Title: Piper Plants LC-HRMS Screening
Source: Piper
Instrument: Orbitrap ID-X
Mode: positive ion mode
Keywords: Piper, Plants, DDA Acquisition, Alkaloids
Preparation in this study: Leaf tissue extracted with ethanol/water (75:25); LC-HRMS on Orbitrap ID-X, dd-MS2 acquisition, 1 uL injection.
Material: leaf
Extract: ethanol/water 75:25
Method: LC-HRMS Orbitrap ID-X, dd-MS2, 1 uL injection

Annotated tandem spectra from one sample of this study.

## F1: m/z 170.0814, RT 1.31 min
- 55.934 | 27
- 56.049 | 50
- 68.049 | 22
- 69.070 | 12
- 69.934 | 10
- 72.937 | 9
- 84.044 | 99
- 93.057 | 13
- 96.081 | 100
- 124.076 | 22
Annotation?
Composition C8H12NO3+; not identified further. Estimated probability 0.99.
Possible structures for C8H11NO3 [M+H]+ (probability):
- prop-2-enyl (2S)-5-oxopyrrolidine-2-carboxylate, C=CCOC(=O)C1CCC(=O)N1 (0.10)
- 1-cyclopropyl-5-oxopyrrolidine-2-carboxylic acid, O=C(O)C1CCC(=O)N1C1CC1 (0.08)
- other (0.82)
Peak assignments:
- 56.049: C3H6N+
- 68.049: C4H6N+
- 69.070: C5H9+
- 84.044: C4H6NO+ (loss of C4H6O2)
- 93.057: C6H7N+•
- 96.081: C6H10N+ (loss of C2H2O3)
- 124.076: C7H10NO+ (loss of CH2O2)

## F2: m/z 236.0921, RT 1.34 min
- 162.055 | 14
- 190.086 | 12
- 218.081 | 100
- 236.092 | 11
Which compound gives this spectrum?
Likely formula C12H13NO4 ([M+H]+, ion C12H14NO4+). Estimated probability 0.79.
Peak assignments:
- 162.055: C9H8NO2+ (loss of C3H6O2)
- 190.086: C11H12NO2+ (loss of CH2O2)
- 218.081: C12H12NO3+ (loss of H2O)
- 236.092: C12H14NO4+ (precursor)

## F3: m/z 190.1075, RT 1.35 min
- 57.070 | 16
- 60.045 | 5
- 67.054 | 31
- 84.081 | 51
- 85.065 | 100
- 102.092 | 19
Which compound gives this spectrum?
Composition C8H16NO4+; not identified further. Estimated probability 1.00.
Peak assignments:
- 57.070: C4H9+
- 60.045: C2H6NO+
- 67.054: C5H7+
- 84.081: C5H10N+
- 85.065: C5H9O+
- 102.092: C5H12NO+ (loss of C3H4O3)

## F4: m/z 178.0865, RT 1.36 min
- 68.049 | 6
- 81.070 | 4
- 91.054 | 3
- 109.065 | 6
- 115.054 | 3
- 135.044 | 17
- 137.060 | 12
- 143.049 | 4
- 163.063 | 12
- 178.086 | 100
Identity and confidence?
Composition C10H12NO2+; not identified further. Estimated probability 1.00.
Peak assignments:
- 68.049: C4H6N+
- 81.070: C6H9+ (loss of C4H3NO2)
- 91.054: C7H7+ (loss of C3H5NO2)
- 109.065: C7H9O+ (loss of C3H3NO)
- 115.054: C9H7+ (loss of CH5NO2)
- 135.044: C8H7O2+ (loss of C2H5N)
- 137.060: C8H9O2+ (loss of C2H3N)
- 143.049: C10H7O+ (loss of H2O + NH3)
- 163.063: C9H9NO2+•
- 178.086: C10H12NO2+ (precursor)

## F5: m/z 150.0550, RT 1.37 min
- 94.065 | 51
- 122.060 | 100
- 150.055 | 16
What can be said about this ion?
Composition C8H8NO2+; not identified further. Estimated probability 1.00.
Peak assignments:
- 94.065: C6H8N+ (loss of C2O2)
- 122.060: C7H8NO+ (loss of CO)
- 150.055: C8H8NO2+ (precursor)

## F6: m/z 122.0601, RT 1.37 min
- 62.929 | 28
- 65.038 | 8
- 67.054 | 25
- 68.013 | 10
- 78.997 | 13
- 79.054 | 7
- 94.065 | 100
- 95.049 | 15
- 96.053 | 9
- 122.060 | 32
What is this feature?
Composition C7H8NO+; not identified further. Estimated probability 1.00.
Peak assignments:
- 65.038: C5H5+ (loss of C2H3NO)
- 67.054: C5H7+ (loss of C2HNO)
- 68.013: C3H2NO+ (loss of C4H6)
- 79.054: C6H7+ (loss of HNCO)
- 94.065: C6H8N+ (loss of CO)
- 95.049: C6H7O+ (loss of HCN)
- 122.060: C7H8NO+ (precursor)

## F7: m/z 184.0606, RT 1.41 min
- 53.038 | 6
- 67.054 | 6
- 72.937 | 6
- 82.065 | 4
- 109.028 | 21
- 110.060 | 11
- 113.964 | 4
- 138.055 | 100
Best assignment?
Composition C8H10NO4+; not identified further. Estimated probability 1.00.
Possible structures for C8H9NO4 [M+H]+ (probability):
- 2-(4-methyl-2,6-dioxo-3H-pyridin-1-yl)acetic acid, CC1=CC(=O)N(CC(=O)O)C(=O)C1 (0.14)
- other (0.86)
Peak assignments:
- 53.038: C4H5+
- 67.054: C5H7+
- 109.028: C6H5O2+ (loss of C2H5NO2)
- 110.060: C6H8NO+ (loss of C2H2O3)
- 138.055: C7H8NO2+ (loss of CH2O2)

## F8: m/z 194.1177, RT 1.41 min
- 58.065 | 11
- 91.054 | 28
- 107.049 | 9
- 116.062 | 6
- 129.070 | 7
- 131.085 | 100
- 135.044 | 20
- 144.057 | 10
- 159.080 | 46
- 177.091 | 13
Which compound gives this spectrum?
Level 3: related to the [M+H]+ ion of Salsolinol, CC1NCCc2cc(O)c(O)cc21, with +CH2 (+14.0157 Da). Formula C11H15NO2, [M+H]+. The link is tentative.
Peak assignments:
- 91.054: C7H7+
- 107.049: C7H7O+ (loss of C4H9NO)
- 129.070: C10H9+ (loss of CH7NO2)
- 131.085: C10H11+ (loss of CH5NO2)
- 135.044: C8H7O2+ (loss of C3H9N)
- 159.080: C11H11O+ (loss of H2O + NH3)
- 177.091: C11H13O2+ (loss of NH3)

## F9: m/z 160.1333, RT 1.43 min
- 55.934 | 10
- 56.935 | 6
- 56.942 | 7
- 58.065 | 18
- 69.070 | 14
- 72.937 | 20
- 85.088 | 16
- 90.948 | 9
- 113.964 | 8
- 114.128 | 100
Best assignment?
Composition C8H18NO2+; not identified further. Class: Carboxylic acids and derivatives. Estimated probability 1.00.
Peak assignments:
- 58.065: C3H8N+
- 69.070: C5H9+ (loss of C3H9NO2)
- 114.128: C7H16N+ (loss of CH2O2)

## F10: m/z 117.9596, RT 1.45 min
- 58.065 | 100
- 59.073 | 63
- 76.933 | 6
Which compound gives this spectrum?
No confident match or formula.

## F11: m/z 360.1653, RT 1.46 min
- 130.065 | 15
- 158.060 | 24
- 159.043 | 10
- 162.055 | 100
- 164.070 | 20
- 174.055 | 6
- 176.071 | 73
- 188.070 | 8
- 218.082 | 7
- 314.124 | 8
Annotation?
Best ion formula, uncertain: C16H26NO8+. Estimated probability 0.77.
Peak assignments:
- 130.065: C9H8N+
- 158.060: C10H8NO+
- 159.043: C10H7O2+
- 162.055: C9H8NO2+
- 164.070: C9H10NO2+
- 174.055: C10H8NO2+
- 176.071: C10H10NO2+
- 188.070: C11H10NO2+
- 314.124: C14H20NO7+ (loss of C2H6O)

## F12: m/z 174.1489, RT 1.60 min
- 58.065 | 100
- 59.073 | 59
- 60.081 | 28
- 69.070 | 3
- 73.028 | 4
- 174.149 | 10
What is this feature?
Composition C9H20NO2+; not identified further. Class: Carboxylic acids and derivatives. Estimated probability 1.00.
Peak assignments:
- 58.065: C3H8N+
- 60.081: C3H10N+
- 174.149: C9H20NO2+ (precursor)
